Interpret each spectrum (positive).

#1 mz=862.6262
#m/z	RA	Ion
264.2679	100	C18H34N+
520.5126	30
265.2737	17
844.6168	15
252.2673	14	C17H34N+
521.5115	12
282.2765	10
184.0725	9
538.5135	5
845.6276	4
502.4965	4	C34H64NO+
846.6111	2
522.5210	2	C34H68NO2+
Result: Hex2Cer 18:1;O2/16:0, C46H87NO13, [M+H]+ (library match). Class: dihexosylceramide. RT 11.8 min.

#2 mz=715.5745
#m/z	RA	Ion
184.0732	100	C5H15NO4P+
715.5751	17
124.9991	11	C2H6O4P+
185.0764	7
86.0949	3
Result: [M+H]+ of SM 35:2;O2, C40H79N2O6P (rule-based lipid annotation). Sum composition; the individual chains are not resolved. RT 12.0 min.

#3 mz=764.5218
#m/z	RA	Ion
184.0727	100	C5H15NO4P+
761.5918	12
185.0762	11
760.5854	11
623.5065	8
124.9985	5	C2H6O4P+
762.5915	4
86.0956	4
186.0778	3
624.5065	3
Result: The ion is C43H75NO8P+. Class: Glycerophospholipids. Estimated probability 0.99. RT 12.2 min.

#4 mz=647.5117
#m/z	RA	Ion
184.0730	100	C5H15NO4P+
647.5110	14	precursor
185.0781	6
124.9992	4	C2H6O4P+
Result: Fragments are those of a sphingomyelin. Mass fits SM 30:1;O2, C35H71N2O6P, as [M+H]+. Sum composition; the individual chains are not resolved. RT 10.0 min.

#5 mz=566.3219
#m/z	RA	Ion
184.0731	100
566.3217	65	precursor
146.9811	17	C2H5NaO4P+
507.2479	17	C25H41NaO7P+ (C3H9N lost)
563.3174	11
104.1054	9
86.0957	7	C5H12N+
124.9995	7
361.2715	5
563.8166	5
185.0751	5
383.2563	5	C25H35O3+
508.2512	5
240.0979	3
Result: The ion is C28H50NNaO7P+. Class: Glycerophospholipids. Estimated probability 1.00. RT 6.9 min.

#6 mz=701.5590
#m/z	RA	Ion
184.0728	100	C5H15NO4P+
701.5608	20	precursor
185.0770	8
124.9985	3
86.0955	2
Result: Fragments are those of a sphingomyelin. Mass fits SM 34:2;O2, C39H77N2O6P, as [M+H]+. RT 11.8 min.

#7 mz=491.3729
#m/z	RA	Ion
473.3620	100	C30H49O4+ (H2O lost)
455.3517	80	C30H47O3+ (2 H2O lost)
474.3680	56	C30H50O4+•
377.2695	34
249.1879	28
109.1002	24	C8H13+
491.3726	22	precursor
379.2858	22
489.3549	22
437.3392	21	C30H45O2+ (3 H2O lost)
456.3563	17
95.0855	17	C7H11+
184.0714	16
475.3775	14
Result: The ion is C30H51O5+. Estimated probability 0.99. RT 8.5 min.

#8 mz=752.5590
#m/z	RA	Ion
184.0725	100	C5H15NO4P+
361.2728	14	C23H37O3+
392.2935	11	C27H38NO+
752.5571	9	precursor
124.9987	7	C2H6O4P+
611.5383	4	C41H71O3+
362.2763	3
86.0963	3
294.3142	3
Result: The ion is C43H79NO7P+. Class: Glycerophospholipids. Estimated probability 0.95. RT 12.0 min.

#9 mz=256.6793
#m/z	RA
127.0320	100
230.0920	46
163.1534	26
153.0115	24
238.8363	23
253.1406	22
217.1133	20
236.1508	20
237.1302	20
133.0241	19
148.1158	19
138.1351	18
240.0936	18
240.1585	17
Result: Unassigned. RT 7.2 min.

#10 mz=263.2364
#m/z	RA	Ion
263.2373	100	precursor
245.2248	39	C18H29+ (H2O lost)
109.1009	17	C8H13+
123.1166	10	C9H15+
95.0850	9	C7H11+
133.1008	9	C10H13+
119.0853	7	C9H11+
219.2071	7
79.0522	7
137.1273	7
165.1526	7
175.1469	6	C13H19+ (C5H12O lost)
81.0692	6	C6H9+
177.1663	5
Result: The ion is C18H31O+. May be an in-source fragment. Estimated probability 1.00. RT 11.1 min.

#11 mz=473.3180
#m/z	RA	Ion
361.1927	100	C21H30O3P+
473.3170	98	precursor
249.0675	73	C13H14O3P+
417.2547	68	C25H38O3P+ (C4H8 lost)
305.1302	66	C17H22O3P+
418.2612	33	C25H39O3P+•
362.1961	32
306.1329	18
173.0341	8
363.2007	8
305.1001	6
161.1354	5
307.1382	5
250.0684	5
Result: Ion C29H46O3P+, likely [M+H]+ of C29H45O3P; structure open. Class: Benzene and substituted derivatives. Estimated probability 0.92. RT 11.5 min.
Ranked candidates for C29H45O3P [M+H]+: CC(C)(C)c1ccc(OP(C)(=O)Oc2ccc(C(C)(C)C)cc2C(C)(C)C)c(C(C)(C)C)c1 0.25 | bis(2,4-ditert-butylphenyl) methyl phosphite, COP(Oc1ccc(C(C)(C)C)cc1C(C)(C)C)Oc1ccc(C(C)(C)C)cc1C(C)(C)C 0.14 | Cc1cc(C(C)(C)C)c(OP(O)Oc2ccc(C(C)(C)C)cc2C(C)(C)C)c(C(C)(C)C)c1 0.11 | other 0.50

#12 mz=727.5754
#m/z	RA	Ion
184.0729	100	C5H15NO4P+
727.5735	13	precursor
124.9986	6
185.0747	4
Result: Ion C41H80N2O6P+, likely [M+H]+ of C41H79N2O6P; structure open. Class: Sphingolipids. Estimated probability 0.98. RT 11.6 min.

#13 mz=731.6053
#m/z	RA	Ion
184.0731	100	C5H15NO4P+
731.6066	14	precursor
185.0732	6
124.9995	5	C2H6O4P+
86.0968	2
Result: The ion is C41H84N2O6P+. Estimated probability 1.00. RT 11.4 min.

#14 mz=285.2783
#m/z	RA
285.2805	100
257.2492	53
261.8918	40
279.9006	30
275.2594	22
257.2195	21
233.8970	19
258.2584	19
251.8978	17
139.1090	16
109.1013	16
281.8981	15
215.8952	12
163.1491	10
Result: Unassigned. RT 12.1 min.

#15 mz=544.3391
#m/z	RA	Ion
184.0726	100	C5H15NO4P+
544.3394	49	precursor
104.1066	15	C5H14NO+
124.9985	11	C2H6O4P+
185.0762	10
542.3222	7
86.0959	3
166.0638	3
483.2495	3
146.9810	2
Result: The ion is C28H51NO7P+. Class: Glycerophospholipids. Estimated probability 1.00. RT 7.0 min.

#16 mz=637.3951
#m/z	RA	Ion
165.0908	100	C10H13O2+
443.3515	15	C29H47O3+
166.0938	11
444.3568	8
461.3657	7
425.3409	5	C29H45O2+
137.0950	4	C9H13O+
462.3639	3
291.2737	2
Result: Ion C35H57O10+, likely [M+H]+ of C35H56O10; structure open. Class: Prenol lipids. Estimated probability 0.90. RT 8.3 min.
Ranked candidates for C35H56O10 [M+H]+: Cc1c(C)c2c(c(C)c1O)CCC(C)(CCCC(C)CCCC(C)CCCC(C)C(=O)OC1OC(C(=O)O)C(O)C(O)C1O)O2 (in silico) 0.10 | other 0.90

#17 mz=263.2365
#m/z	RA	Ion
263.2359	100	precursor
245.2263	36	C18H29+ (H2O lost)
95.0845	11	C7H11+
109.0988	10
165.1637	9	C12H21+ (C6H10O lost)
81.0687	8	C6H9+
123.1168	8	C9H15+
179.1772	8
121.1013	8	C9H13+
147.1128	6
149.1370	6
83.0849	6	C6H11+
175.1474	6	C13H19+ (C5H12O lost)
246.2308	6
Result: The ion is C18H31O+. Class: Fatty Acyls. Estimated probability 1.00. RT 9.6 min.

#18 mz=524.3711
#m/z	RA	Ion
184.0729	100	C5H15NO4P+
524.3721	46	precursor
185.0765	7
124.9993	6	C2H6O4P+
86.0953	2
Result: The ion is C26H55NO7P+. Class: Glycerophospholipids. Estimated probability 1.00. RT 8.0 min.

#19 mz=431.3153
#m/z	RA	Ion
431.3157	100	precursor
395.2945	31	C27H39O2+ (2 H2O lost)
177.1269	19	C12H17O+
413.3055	14	C27H41O3+ (H2O lost)
396.2959	11
97.0632	11
367.3008	9
175.1128	5
414.3102	4
109.1002	4	C8H13+
297.2216	4	C21H29O+
269.1898	4	C19H25O+
135.1167	4	C10H15+
159.1163	4	C12H15+
Result: C27H42O4, [M+H]+: CC(CCCC(C)C1CCC2C3C(O)CC4=CC(=O)CCC4(C)C3CCC12C)C(=O)O or an isomer (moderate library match). Class: Steroids and steroid derivatives. RT 7.2 min.

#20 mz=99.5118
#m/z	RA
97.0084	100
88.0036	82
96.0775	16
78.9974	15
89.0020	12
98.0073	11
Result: No annotation. RT 10.2 min.

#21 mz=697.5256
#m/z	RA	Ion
697.5264	100	precursor
514.4610	76	C34H60NO2+
638.4492	41	C34H66NNaO6P+ (C3H9N lost)
146.9811	37	C2H5NaO4P+
86.0951	21
515.4611	18
184.0722	17
474.4707	7
695.4896	7
492.4745	6
639.4564	5
147.9821	5
406.7510	4
407.2516	4
Result: [M+Na]+ of SM 32:1;O2, C37H75N2O6P. Estimated probability 0.93. RT 11.1 min.

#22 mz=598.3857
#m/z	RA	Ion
598.3873	100	precursor
184.0732	73	C5H15NO4P+
341.3050	57	C21H41O3+
104.1056	48
124.9976	12
342.3037	9
313.1563	9	C16H26O4P+
569.2267	8
567.2225	8
350.1959	7
595.3409	6
560.8021	6
205.8801	6
142.9830	6
Result: Level 3: LPC 24:5 | C32H56NO7P | [M+H]+. RT 8.0 min.

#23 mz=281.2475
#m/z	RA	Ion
263.2372	100	C18H31O+ (H2O lost)
97.1006	65	C7H13+
245.2263	60	C18H29+ (2 H2O lost)
83.0849	42	C6H11+
111.1161	34	C8H15+
281.2466	27	precursor
125.1326	19	C9H17+
95.0853	18	C7H11+
109.1009	17	C8H13+
179.1425	16	C12H19O+
193.1583	16	C13H21O+ (C5H12O lost)
264.2409	16
81.0696	15	C6H9+
161.1325	15
Result: The ion is C18H33O2+. Class: Fatty Acyls. Estimated probability 1.00. RT 9.6 min.

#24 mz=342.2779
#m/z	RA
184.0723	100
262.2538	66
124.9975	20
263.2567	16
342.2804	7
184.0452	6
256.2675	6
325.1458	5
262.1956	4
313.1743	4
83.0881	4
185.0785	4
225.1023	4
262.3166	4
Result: Unassigned. RT 11.3 min.

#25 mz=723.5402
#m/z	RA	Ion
723.5400	100	precursor
540.4747	35
184.0720	26
541.4781	15
664.4669	13	C36H68NNaO6P+ (C3H9N lost)
146.9797	10
721.5677	4
720.5525	4
542.4828	4
665.4691	4
359.2518	3
501.4739	2	C31H62N2NaO+
581.4861	2
500.4893	2
Result: Ion C39H77N2NaO6P+, likely [M+Na]+ of C39H77N2O6P; structure open. Class: Sphingolipids. Estimated probability 0.93. RT 11.3 min.

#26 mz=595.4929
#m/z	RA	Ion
577.4828	100	C36H65O5+ (H2O lost)
578.4881	55	C36H66O5+•
559.4689	49	C36H63O4+ (2 H2O lost)
435.3470	44	C27H47O4+
203.1276	42	C10H19O4+
592.4609	32
391.3598	32
375.3622	31	C26H47O+
139.1109	29	C9H15O+
121.1014	28	C9H13+
403.3586	28
279.2319	26	C18H31O2+
81.0691	25	C6H9+
185.1174	25	C10H17O3+
Result: The ion is C36H67O6+. Estimated probability 0.91. RT 10.9 min.

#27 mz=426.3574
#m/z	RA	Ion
426.3582	100	precursor
85.0281	29	C4H5O2+
367.2832	4	C22H39O4+ (C3H9N lost)
86.0303	2
157.0493	2	C7H9O4+
144.1030	2
197.1328	2	C15H17+
411.3196	2
269.1750	2	C15H25O4+
165.0876	2
388.2846	1
297.2132	1
97.0644	1	C6H9O+
255.2208	1
Result: The ion is C25H48NO4+. Class: Fatty Acyls. Estimated probability 0.99. RT 7.9 min.

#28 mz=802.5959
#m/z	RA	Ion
184.0730	100	C5H15NO4P+
784.5835	23	C44H83NO8P+ (H2O lost)
785.5860	10
185.0765	6
124.9987	5	C2H6O4P+
86.0965	3
786.5959	3
802.6013	2	precursor
Result: [M+H]+ of PC 36:2;O, C44H84NO9P. Estimated probability 0.92. RT 12.1 min.

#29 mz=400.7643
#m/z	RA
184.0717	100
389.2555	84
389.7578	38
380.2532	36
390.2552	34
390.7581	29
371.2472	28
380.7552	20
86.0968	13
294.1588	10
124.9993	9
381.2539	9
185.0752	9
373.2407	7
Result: No annotation. RT 12.3 min.

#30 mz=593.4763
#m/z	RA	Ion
575.4657	100	C36H63O5+ (H2O lost)
557.4588	61
576.4709	45
279.2311	44	C18H31O2+
593.4741	37	precursor
104.1062	33
389.3409	32	C26H45O2+
435.3488	32
558.4623	31	C36H62O4+•
403.3592	25
539.4423	24	C36H59O3+ (3 H2O lost)
590.4494	23
81.0691	21	C6H9+
559.4661	20
Result: The ion is C36H65O6+. Estimated probability 0.95. RT 10.6 min.

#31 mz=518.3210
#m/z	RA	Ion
184.0733	100
518.3215	12	precursor
86.0960	7	C5H12N+
104.1057	7
124.9996	6
459.2538	5
Result: The ion is C24H50NNaO7P+. Class: Glycerophospholipids. Estimated probability 1.00. RT 7.4 min.

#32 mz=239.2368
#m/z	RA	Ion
95.0848	100	C7H11+
85.1000	99	C6H13+
81.0692	61	C6H9+
109.1003	56	C8H13+
83.0859	47	C6H11+
123.1176	44
239.2400	35
99.1167	31	C7H15+
97.1005	25	C7H13+
111.1159	13	C8H15+
86.1037	11
113.1323	9	C8H17+
82.0717	9
125.1336	9
Result: The ion is C16H31O+. Class: Fatty Acyls. May be an in-source fragment. Estimated probability 1.00. RT 10.1 min.

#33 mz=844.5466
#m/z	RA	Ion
184.0729	100
844.5467	63	precursor
661.4806	58
146.9827	17
662.4830	13
125.0002	11
841.5828	9
785.4749	8
86.0952	8	C5H12N+
663.4913	8
824.5865	7
842.6005	6
786.4749	6
185.0751	6
Result: The ion is C46H80NNaO9P+. Class: Glycerophospholipids. This ion alone may not settle the call. Estimated probability 0.95. RT 11.1 min.

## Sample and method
Sample origin: Homo sapiens
Instrument: maXis 4G
Preparation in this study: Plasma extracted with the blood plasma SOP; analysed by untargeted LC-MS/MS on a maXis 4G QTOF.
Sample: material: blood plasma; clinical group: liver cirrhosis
Dataset: Nobel twin study blood plasma
